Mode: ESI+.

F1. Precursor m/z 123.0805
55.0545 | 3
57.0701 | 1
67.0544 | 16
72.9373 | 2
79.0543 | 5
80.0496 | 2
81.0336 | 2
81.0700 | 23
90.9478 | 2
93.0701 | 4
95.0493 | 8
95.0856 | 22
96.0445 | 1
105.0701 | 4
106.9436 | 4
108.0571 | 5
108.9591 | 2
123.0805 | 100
Assigned ions: 95.0856 C7H11+, 81.0700 C6H9+. Ion C8H11O+, likely [M+H]+ of C8H10O; structure open. Class: Phenols. Estimated probability 0.97. Eluted at 657 s.
Ranked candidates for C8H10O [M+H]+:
3,4-Xylenol, Cc1ccc(O)cc1C 0.06
2-Methylbenzyl alcohol, Cc1ccccc1CO 0.04
2,4-dimethylphenol, Cc1ccc(O)c(C)c1 0.04
4-Ethylphenol, CCc1ccc(O)cc1 0.04
2,6-Xylenol, Cc1cccc(C)c1O 0.04
not listed 0.78

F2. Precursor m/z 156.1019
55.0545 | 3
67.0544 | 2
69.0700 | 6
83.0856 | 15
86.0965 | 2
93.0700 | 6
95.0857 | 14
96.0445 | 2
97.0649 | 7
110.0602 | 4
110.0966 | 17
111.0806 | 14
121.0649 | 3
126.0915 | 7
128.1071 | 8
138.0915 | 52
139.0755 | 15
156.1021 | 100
The ion is C8H14NO2+. Estimated probability 1.00. Eluted at 668 s.

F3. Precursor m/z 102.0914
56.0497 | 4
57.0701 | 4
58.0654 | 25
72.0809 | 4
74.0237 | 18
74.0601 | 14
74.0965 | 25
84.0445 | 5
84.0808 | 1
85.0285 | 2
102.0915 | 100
The ion is C5H12NO+. Estimated probability 1.00. Eluted at 673 s.

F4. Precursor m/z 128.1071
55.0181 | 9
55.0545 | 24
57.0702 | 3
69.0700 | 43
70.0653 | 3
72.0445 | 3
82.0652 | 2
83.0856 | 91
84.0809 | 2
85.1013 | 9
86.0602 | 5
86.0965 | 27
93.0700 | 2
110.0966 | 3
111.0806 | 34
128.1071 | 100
The ion is C7H14NO+. Estimated probability 1.00. Eluted at 676 s.

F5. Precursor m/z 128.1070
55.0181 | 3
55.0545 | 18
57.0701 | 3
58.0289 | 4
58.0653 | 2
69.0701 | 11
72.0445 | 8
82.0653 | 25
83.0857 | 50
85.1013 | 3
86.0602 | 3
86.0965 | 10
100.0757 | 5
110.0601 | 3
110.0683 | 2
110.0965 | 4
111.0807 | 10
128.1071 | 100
The ion is C7H14NO+. Estimated probability 1.00. Eluted at 666 s.

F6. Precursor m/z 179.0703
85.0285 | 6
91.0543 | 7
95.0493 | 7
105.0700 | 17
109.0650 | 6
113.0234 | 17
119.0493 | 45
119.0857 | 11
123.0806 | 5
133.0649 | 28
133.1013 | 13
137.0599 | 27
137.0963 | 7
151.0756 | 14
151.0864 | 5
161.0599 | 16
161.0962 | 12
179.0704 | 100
The ion is C10H11O3+. Estimated probability 1.00. Eluted at 676 s.

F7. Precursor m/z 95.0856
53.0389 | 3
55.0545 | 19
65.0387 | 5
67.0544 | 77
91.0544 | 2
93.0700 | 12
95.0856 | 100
The ion is C7H11+. Estimated probability 1.00. Eluted at 656 s.

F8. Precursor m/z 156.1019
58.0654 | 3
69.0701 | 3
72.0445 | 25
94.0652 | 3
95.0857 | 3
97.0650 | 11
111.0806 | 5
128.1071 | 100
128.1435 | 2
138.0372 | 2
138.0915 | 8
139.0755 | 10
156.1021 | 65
Fragments: 128.1071 C7H14NO+, 97.0650 C6H9O+, 72.0445 C3H6NO+. The ion is C8H14NO2+. Estimated probability 1.00. Eluted at 654 s.
Ranked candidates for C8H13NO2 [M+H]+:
Bemegride, CCC1(C)CC(=O)NC(=O)C1 0.15
not listed 0.85

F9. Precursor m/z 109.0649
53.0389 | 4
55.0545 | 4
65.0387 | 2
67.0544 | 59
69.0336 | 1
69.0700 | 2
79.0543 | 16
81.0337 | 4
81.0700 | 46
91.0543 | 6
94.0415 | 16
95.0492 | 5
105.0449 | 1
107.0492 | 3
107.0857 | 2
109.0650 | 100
The ion is C7H9O+. Estimated probability 1.00. Eluted at 655 s.

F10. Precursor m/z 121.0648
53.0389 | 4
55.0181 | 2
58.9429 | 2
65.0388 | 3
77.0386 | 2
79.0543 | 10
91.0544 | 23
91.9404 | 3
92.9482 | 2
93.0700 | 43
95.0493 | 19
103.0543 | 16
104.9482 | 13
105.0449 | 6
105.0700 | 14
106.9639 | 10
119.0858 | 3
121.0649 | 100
The ion is C8H9O+. Estimated probability 1.00. Eluted at 662 s.

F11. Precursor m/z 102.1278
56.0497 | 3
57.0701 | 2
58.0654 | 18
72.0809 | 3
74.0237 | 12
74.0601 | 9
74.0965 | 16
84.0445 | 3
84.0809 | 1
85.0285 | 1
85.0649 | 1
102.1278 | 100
Main product ions: 74.0965 C4H12N+, 72.0809 C4H10N+, 58.0654 C3H8N+. Ion C6H16N+, likely [M+H]+ of C6H15N; structure open. Class: Organonitrogen compounds. Estimated probability 0.99. Eluted at 658 s.
Ranked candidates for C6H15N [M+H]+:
Triethylamine, CCN(CC)CC 0.57
hexylamine, CCCCCCN 0.04
not listed 0.39

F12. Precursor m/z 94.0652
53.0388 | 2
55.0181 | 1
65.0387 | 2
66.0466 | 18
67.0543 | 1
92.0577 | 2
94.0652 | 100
Assigned ions: 65.0387 C5H5+, 53.0388 C4H5+. The ion is C6H8N+. Class: Benzene and substituted derivatives. Estimated probability 1.00. Eluted at 663 s.

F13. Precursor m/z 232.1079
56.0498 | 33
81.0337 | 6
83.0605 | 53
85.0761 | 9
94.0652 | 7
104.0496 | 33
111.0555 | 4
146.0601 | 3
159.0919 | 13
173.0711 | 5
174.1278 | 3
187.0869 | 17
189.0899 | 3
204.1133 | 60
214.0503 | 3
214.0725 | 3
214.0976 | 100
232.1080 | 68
4-Formylaminoantipyrine, C12H13N3O2, [M+H]+, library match (level 2). SMILES N(C=O)c1c(C)n(C)n(-c2ccccc2)c1=O. Belongs to Azoles. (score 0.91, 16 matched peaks). Eluted at 653 s.

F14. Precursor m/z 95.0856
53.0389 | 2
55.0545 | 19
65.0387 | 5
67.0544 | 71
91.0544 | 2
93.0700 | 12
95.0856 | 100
The ion is C7H11+. Estimated probability 1.00. Eluted at 666 s.

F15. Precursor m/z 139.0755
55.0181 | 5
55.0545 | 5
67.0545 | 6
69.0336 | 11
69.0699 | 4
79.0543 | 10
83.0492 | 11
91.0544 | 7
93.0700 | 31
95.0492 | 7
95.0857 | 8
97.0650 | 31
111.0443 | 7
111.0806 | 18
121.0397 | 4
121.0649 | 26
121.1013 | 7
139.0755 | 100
Ion C8H11O2+, likely [M+H]+ of C8H10O2; structure open. Estimated probability 0.96. Eluted at 662 s.

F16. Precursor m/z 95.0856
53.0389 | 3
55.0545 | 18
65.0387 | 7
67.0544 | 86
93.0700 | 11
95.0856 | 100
The ion is C7H11+. Estimated probability 1.00. Eluted at 677 s.
Ranked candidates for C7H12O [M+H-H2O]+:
2E,4Z-Heptadien-1-ol, CCC=CC=CCO 0.11
not listed 0.89

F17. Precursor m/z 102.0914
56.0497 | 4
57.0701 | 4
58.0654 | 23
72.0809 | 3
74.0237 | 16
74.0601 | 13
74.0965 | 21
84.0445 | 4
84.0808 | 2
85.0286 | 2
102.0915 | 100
The ion is C5H12NO+. Estimated probability 1.00. Eluted at 651 s.

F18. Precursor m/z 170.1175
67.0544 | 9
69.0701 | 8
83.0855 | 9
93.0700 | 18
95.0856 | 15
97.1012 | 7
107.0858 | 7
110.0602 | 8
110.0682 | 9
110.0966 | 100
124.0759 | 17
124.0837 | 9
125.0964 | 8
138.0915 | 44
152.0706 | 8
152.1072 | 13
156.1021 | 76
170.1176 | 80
The ion is C9H16NO2+. Estimated probability 0.99. Eluted at 671 s.

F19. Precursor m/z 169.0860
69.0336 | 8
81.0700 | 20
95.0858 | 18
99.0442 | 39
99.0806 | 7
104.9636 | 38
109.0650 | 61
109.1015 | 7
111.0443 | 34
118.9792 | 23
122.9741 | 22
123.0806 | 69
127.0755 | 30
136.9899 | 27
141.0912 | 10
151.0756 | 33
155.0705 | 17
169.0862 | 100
The ion is C9H13O3+. Estimated probability 1.00. Eluted at 675 s.
Ranked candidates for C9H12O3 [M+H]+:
3-methyl-2-(3-oxobutyl)-2H-furan-5-one, CC(=O)CCC1OC(=O)C=C1C 0.18
Epoxyoxophorone, CC1(C)CC(=O)C2OC2(C)C1=O 0.04
2-(3-oxobutyl)cyclopentane-1,3-dione, CC(=O)CCC1C(=O)CCC1=O 0.03
CC(=O)CCC1=C(C)COC1=O (in silico) 0.03
not listed 0.72

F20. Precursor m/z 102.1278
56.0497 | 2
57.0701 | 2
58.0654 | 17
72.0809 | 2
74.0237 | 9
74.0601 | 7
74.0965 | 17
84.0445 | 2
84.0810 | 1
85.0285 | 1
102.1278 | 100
Main product ions: 74.0965 C4H12N+, 72.0809 C4H10N+, 58.0654 C3H8N+, 57.0701 C4H9+. Ion C6H16N+, likely [M+H]+ of C6H15N; structure open. Class: Organonitrogen compounds. Estimated probability 0.99. Eluted at 680 s.
Ranked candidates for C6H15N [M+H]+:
Triethylamine, CCN(CC)CC 0.57
hexylamine, CCCCCCN 0.04
not listed 0.39

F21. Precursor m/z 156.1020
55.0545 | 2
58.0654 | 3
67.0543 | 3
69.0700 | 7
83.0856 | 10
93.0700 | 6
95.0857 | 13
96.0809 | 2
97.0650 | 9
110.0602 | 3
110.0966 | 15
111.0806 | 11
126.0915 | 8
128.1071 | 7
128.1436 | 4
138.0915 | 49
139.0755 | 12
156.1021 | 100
The ion is C8H14NO2+. Estimated probability 1.00. Eluted at 679 s.

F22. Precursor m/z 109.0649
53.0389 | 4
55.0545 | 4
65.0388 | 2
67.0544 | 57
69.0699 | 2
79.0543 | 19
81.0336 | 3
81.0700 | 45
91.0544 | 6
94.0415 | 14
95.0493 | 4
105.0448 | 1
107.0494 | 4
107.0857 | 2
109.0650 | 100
The ion is C7H9O+. Estimated probability 1.00. Eluted at 665 s.

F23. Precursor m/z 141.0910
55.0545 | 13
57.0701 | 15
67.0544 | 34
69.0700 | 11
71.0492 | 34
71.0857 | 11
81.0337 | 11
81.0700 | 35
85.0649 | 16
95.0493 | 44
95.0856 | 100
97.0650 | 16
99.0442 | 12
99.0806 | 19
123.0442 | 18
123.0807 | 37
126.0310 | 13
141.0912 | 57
The ion is C8H13O2+. Estimated probability 1.00. Eluted at 662 s.

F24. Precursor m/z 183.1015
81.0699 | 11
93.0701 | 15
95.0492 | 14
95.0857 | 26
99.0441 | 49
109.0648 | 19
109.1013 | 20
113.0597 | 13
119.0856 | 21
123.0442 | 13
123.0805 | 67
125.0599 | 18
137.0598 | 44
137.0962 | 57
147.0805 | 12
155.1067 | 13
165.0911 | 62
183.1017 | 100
The ion is C10H15O3+. Estimated probability 1.00. Eluted at 671 s.

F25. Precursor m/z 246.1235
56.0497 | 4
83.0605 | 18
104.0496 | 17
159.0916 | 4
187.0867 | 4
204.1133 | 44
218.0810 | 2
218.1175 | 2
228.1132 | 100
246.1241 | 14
Assigned ions: 228.1132 C13H14N3O+, 204.1133 C11H14N3O+, 83.0605 C4H7N2+. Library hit: 4-Acetamidoantipyrine; C13H15N3O2; [M+H]+; c1ccccc1-n1c(=O)c(NC(C)=O)c(C)n1C. Class: Organoheterocyclic compounds / Azoles. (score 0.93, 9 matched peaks). Eluted at 661 s.

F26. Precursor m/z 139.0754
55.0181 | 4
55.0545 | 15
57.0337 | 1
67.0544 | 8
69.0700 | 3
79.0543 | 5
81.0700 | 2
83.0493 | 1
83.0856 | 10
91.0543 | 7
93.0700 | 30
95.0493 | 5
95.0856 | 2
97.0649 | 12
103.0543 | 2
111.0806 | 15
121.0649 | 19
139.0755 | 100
Fragment formulas: 121.0649 C8H9O+, 93.0700 C7H9+. The ion is C8H11O2+. Estimated probability 1.00. Eluted at 673 s.

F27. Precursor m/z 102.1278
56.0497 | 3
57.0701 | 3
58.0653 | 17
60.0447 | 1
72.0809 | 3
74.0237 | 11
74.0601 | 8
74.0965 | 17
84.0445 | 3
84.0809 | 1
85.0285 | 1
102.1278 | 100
Fragments: 74.0965 C4H12N+, 72.0809 C4H10N+, 58.0653 C3H8N+, 57.0701 C4H9+. Ion C6H16N+, likely [M+H]+ of C6H15N; structure open. Class: Organonitrogen compounds. Estimated probability 0.99. Eluted at 669 s.
Ranked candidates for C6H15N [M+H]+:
Triethylamine, CCN(CC)CC 0.57
hexylamine, CCCCCCN 0.04
not listed 0.39

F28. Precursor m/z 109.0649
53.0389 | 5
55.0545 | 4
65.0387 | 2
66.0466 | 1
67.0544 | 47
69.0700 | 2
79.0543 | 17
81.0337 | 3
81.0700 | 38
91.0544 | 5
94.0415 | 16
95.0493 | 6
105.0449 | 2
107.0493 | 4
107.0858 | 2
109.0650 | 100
Main product ions: 95.0493 C6H7O+, 91.0544 C7H7+, 81.0700 C6H9+, 79.0543 C6H7+, 67.0544 C5H7+, 53.0389 C4H5+. The ion is C7H9O+. Estimated probability 1.00. Eluted at 676 s.

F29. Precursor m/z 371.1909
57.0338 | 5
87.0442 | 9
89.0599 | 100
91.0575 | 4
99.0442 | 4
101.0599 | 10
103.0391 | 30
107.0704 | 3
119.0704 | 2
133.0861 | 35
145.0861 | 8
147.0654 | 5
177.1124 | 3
Assigned ions: 133.0861 C6H13O3+, 103.0391 C4H7O3+, 89.0599 C4H9O2+. Ion C15H31O10+, likely [M+H]+ of C15H30O10; structure open. Estimated probability 0.97. Eluted at 658 s.

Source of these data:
MS platform: Q Exactive HF
Setting: river, Luxembourg monitoring
Material: river surface water
Method: LC-HRMS Q Exactive HF, positive mode
Extract: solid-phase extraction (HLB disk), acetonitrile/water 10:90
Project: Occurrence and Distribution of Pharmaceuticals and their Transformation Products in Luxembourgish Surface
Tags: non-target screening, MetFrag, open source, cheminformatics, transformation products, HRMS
